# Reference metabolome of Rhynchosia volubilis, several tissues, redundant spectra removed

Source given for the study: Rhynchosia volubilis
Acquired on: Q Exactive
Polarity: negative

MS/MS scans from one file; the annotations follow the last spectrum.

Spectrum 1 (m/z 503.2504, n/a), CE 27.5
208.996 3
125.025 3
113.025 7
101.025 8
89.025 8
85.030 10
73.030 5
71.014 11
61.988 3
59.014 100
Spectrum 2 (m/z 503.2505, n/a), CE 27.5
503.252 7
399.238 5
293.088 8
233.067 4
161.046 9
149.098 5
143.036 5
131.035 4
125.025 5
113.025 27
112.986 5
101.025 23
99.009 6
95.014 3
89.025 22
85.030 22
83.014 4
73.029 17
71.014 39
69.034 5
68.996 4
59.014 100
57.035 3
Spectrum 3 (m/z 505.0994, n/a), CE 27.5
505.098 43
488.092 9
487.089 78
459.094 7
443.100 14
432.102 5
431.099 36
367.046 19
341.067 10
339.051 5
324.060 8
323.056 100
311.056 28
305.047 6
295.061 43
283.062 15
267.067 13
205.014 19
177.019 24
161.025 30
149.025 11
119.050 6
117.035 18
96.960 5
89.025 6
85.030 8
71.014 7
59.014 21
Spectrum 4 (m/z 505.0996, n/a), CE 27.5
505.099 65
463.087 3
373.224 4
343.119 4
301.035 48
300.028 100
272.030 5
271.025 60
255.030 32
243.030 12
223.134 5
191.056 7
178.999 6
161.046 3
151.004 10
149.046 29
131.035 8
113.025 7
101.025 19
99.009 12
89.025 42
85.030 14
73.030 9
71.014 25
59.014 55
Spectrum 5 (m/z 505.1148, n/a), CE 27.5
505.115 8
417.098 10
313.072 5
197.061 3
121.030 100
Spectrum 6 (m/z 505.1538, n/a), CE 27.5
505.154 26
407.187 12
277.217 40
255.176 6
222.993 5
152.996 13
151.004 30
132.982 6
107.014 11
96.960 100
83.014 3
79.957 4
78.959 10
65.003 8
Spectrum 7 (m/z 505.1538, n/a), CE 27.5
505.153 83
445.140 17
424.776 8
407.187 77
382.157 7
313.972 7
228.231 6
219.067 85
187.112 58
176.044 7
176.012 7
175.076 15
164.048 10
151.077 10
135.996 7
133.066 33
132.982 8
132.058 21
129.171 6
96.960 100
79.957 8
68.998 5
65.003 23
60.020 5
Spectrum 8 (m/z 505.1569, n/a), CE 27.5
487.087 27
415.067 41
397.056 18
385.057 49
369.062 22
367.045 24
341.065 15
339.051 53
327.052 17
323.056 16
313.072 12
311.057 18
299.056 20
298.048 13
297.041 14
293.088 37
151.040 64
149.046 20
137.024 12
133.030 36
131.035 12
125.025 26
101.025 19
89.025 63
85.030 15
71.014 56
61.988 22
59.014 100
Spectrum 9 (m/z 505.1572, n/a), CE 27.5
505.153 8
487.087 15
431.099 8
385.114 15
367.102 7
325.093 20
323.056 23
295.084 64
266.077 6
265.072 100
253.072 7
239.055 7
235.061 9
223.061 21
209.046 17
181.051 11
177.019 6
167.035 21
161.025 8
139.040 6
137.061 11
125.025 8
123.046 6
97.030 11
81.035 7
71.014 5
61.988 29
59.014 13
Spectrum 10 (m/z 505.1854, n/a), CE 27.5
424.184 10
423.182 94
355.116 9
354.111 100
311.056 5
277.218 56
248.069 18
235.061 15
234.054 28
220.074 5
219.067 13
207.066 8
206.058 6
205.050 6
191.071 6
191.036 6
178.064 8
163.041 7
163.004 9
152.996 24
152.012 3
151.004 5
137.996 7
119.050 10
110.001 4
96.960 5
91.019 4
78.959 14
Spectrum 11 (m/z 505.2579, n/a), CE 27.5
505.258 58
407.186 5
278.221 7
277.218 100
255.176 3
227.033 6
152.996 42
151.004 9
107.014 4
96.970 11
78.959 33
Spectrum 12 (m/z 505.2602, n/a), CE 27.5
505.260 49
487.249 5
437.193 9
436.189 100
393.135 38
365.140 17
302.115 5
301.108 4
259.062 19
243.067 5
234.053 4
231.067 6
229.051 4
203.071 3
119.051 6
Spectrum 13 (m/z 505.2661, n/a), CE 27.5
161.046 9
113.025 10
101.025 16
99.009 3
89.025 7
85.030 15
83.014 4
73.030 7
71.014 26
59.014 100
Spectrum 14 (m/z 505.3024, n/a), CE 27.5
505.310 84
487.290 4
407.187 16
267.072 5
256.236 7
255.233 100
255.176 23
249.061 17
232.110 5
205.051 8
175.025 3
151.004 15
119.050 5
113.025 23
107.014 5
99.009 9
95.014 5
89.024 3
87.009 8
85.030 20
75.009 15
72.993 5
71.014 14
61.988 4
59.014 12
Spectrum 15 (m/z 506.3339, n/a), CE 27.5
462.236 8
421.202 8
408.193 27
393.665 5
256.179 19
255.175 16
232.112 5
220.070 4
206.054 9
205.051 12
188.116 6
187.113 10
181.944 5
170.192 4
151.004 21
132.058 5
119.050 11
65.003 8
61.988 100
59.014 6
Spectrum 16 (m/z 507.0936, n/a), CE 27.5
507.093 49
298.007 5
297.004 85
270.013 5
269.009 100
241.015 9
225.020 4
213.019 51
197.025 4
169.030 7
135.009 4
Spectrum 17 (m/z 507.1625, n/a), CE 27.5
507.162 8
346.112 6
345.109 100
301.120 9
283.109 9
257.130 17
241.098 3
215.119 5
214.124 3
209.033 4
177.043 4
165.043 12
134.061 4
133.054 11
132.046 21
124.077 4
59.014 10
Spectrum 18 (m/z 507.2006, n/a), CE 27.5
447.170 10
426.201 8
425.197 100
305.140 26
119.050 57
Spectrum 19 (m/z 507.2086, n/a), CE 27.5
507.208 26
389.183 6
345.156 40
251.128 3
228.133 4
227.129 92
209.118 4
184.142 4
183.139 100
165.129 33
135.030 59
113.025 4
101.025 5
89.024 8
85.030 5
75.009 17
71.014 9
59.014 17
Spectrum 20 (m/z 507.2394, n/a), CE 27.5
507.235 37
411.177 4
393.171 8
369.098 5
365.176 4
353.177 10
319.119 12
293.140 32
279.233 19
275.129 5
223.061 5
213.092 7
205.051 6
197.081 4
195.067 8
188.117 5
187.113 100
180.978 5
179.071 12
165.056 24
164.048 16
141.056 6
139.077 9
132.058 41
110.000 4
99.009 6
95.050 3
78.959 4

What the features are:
1 (503.2504): Likely formula C24H40O11 ([M-H]-, ion C24H39O11-). Likely class: Prenol lipids.
Peaks:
  m/z 59.014 C2H3O2-
  m/z 71.014 C3H3O2-
  m/z 73.030 C3H5O2-
  m/z 85.030 C4H5O2-
  m/z 89.025 C3H5O3-
  m/z 101.025 C4H5O3-
  m/z 113.025 C5H5O3-
2 (503.2505): Ion formula C24H39O11-; adduct and structure open.
Peaks:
  m/z 59.014 C2H3O2-
  m/z 69.034 C4H5O-
  m/z 71.014 C3H3O2-
  m/z 73.029 C3H5O2-
  m/z 83.014 C4H3O2-
  m/z 85.030 C4H5O2-
  m/z 89.025 C3H5O3-
  m/z 99.009 C4H3O3-
  m/z 101.025 C4H5O3-
  m/z 113.025 C5H5O3-
  m/z 125.025 C6H5O3-
  m/z 131.035 C5H7O4-
  m/z 143.036 C6H7O4-
  m/z 149.098 C10H13O-
  m/z 161.046 C6H9O5-
  m/z 293.088 C11H17O9-
  m/z 503.252 C24H39O11- (precursor)
3 (505.0994): Ion formula C23H21O13-; adduct and structure open.
Peaks:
  m/z 59.014 C2H3O2-
  m/z 71.014 C3H3O2-
  m/z 85.030 C4H5O2-
  m/z 89.025 C3H5O3-
  m/z 117.035 C8H5O-
  m/z 119.050 C8H7O-
  m/z 149.025 C8H5O3-
  m/z 161.025 C9H5O3-
  m/z 177.019 C9H5O4-
  m/z 267.067 C16H11O4-
  m/z 283.062 C16H11O5-
  m/z 311.056 C17H11O6-
  m/z 323.056 C18H11O6-
  m/z 339.051 C18H11O7-
  m/z 341.067 C18H13O7-
  m/z 367.046 C19H11O8-
  m/z 431.099 C21H19O10- loss of C2H2O3
  m/z 443.100 C22H19O10- loss of CH2O3
  m/z 459.094 C22H19O11- loss of CH2O2
  m/z 487.089 C23H19O12- loss of H2O
  m/z 505.098 C23H21O13- (precursor)
4 (505.0996): Ion formula C23H21O13-; adduct and structure open.
Peaks:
  m/z 59.014 C2H3O2-
  m/z 71.014 C3H3O2-
  m/z 73.030 C3H5O2-
  m/z 85.030 C4H5O2-
  m/z 89.025 C3H5O3-
  m/z 99.009 C4H3O3-
  m/z 101.025 C4H5O3-
  m/z 113.025 C5H5O3-
  m/z 131.035 C5H7O4-
  m/z 149.046 C5H9O5-
  m/z 191.056 C7H11O6-
  m/z 243.030 C13H7O5-
  m/z 300.028 C15H8O7-•
  m/z 301.035 C15H9O7-
  m/z 505.099 C23H21O13- (precursor)
5 (505.1148): Ion formula probably C27H21O10-.
Peaks:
  m/z 121.030 C7H5O2-
  m/z 313.072 C17H13O6-
  m/z 417.098 C24H17O7- loss of C3H4O3
  m/z 505.115 C27H21O10- (precursor)
6 (505.1538): No confident match or formula.
7 (505.1538): Not annotated.
8 (505.1569): Ion formula C21H29O14-; adduct and structure open.
Peaks:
  m/z 59.014 C2H3O2-
  m/z 71.014 C3H3O2-
  m/z 85.030 C4H5O2-
  m/z 89.025 C3H5O3-
  m/z 101.025 C4H5O3-
  m/z 125.025 C6H5O3-
  m/z 131.035 C5H7O4-
  m/z 133.030 C8H5O2-
  m/z 137.024 C7H5O3-
  m/z 149.046 C5H9O5-
  m/z 151.040 C8H7O3-
  m/z 293.088 C11H17O9-
9 (505.1572): Ion formula C21H29O14-; adduct and structure open.
Peaks:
  m/z 59.014 C2H3O2-
  m/z 71.014 C3H3O2-
  m/z 81.035 C5H5O-
  m/z 97.030 C5H5O2-
  m/z 123.046 C7H7O2-
  m/z 125.025 C6H5O3-
  m/z 137.061 C8H9O2-
  m/z 139.040 C7H7O3-
  m/z 161.025 C9H5O3-
  m/z 167.035 C8H7O4-
  m/z 177.019 C9H5O4-
  m/z 181.051 C9H9O4-
  m/z 209.046 C10H9O5-
  m/z 223.061 C11H11O5-
  m/z 235.061 C12H11O5-
  m/z 253.072 C12H13O6-
  m/z 265.072 C13H13O6-
  m/z 325.093 C15H17O8-
  m/z 385.114 C17H21O10-
  m/z 505.153 C21H29O14- (precursor)
10 (505.1854): Unknown.
11 (505.2579): LPG 18:3, C24H43O9P, [M-H]-; lysophosphatidylglycerol by its class-specific fragments. Double-bond position and branching are not determined.
Peaks:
  m/z 78.959 O3P-
  m/z 96.970 H2O4P-
  m/z 152.996 C3H6O5P-
  m/z 227.033 C6H12O7P-
  m/z 277.218 C18H29O2-
  m/z 505.258 C24H42O9P- (precursor)
12 (505.2602): Likely formula C31H38O6 ([M-H]-, ion C31H37O6-).
Peaks:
  m/z 119.051 C8H7O-
  m/z 229.051 C13H9O4-
  m/z 231.067 C13H11O4-
  m/z 243.067 C14H11O4-
  m/z 259.062 C14H11O5-
  m/z 365.140 C22H21O5-
  m/z 393.135 C23H21O6-
  m/z 436.189 C26H28O6-•
  m/z 487.249 C31H35O5- loss of H2O
  m/z 505.260 C31H37O6- (precursor)
13 (505.2661): Ion formula C24H41O11-; adduct and structure open.
Peaks:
  m/z 59.014 C2H3O2-
  m/z 71.014 C3H3O2-
  m/z 73.030 C3H5O2-
  m/z 85.030 C4H5O2-
  m/z 89.025 C3H5O3-
  m/z 101.025 C4H5O3-
  m/z 113.025 C5H5O3-
  m/z 161.046 C6H9O5-
14 (505.3024): Not annotated.
15 (506.3339): No annotation.
16 (507.0936): Ion formula probably C26H19O11-.
17 (507.1625): Likely formula C23H28N2O11 ([M-H]-, ion C23H27N2O11-).
Peaks:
  m/z 59.014 C2H3O2-
  m/z 124.077 C7H10NO-
  m/z 132.046 C8H6NO-
  m/z 133.054 C8H7NO-•
  m/z 165.043 C8H7NO3-•
  m/z 215.119 C13H15N2O-
  m/z 257.130 C15H17N2O2-
  m/z 283.109 C16H15N2O3-
  m/z 301.120 C16H17N2O4-
  m/z 345.109 C17H17N2O6-
  m/z 507.162 C23H27N2O11- (precursor)
18 (507.2006): Unknown.
19 (507.2086): Ion formula C22H35O13-; adduct and structure open.
Peaks:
  m/z 59.014 C2H3O2-
  m/z 71.014 C3H3O2-
  m/z 75.009 C2H3O3-
  m/z 85.030 C4H5O2-
  m/z 89.024 C3H5O3-
  m/z 101.025 C4H5O3-
  m/z 135.030 C4H7O5-
  m/z 165.129 C11H17O-
  m/z 183.139 C11H19O2-
  m/z 227.129 C12H19O4-
  m/z 345.156 C16H25O8-
  m/z 389.183 C18H29O9-
  m/z 507.208 C22H35O13- (precursor)
20 (507.2394): Likely formula C30H36O7 ([M-H]-, ion C30H35O7-).
Peaks:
  m/z 99.009 C4H3O3-
  m/z 132.058 C9H8O-•
  m/z 139.077 C8H11O2-
  m/z 141.056 C7H9O3-
  m/z 164.048 C9H8O3-•
  m/z 165.056 C9H9O3-
  m/z 179.071 C10H11O3-
  m/z 187.113 C13H15O-
  m/z 195.067 C10H11O4-
  m/z 205.051 C11H9O4-
  m/z 213.092 C14H13O2-
  m/z 223.061 C11H11O5-
  m/z 275.129 C16H19O4-
  m/z 293.140 C16H21O5-
  m/z 319.119 C17H19O6-
  m/z 353.177 C22H25O4-
  m/z 365.176 C23H25O4-
  m/z 369.098 C20H17O7-
  m/z 393.171 C24H25O5-
  m/z 507.235 C30H35O7- (precursor)
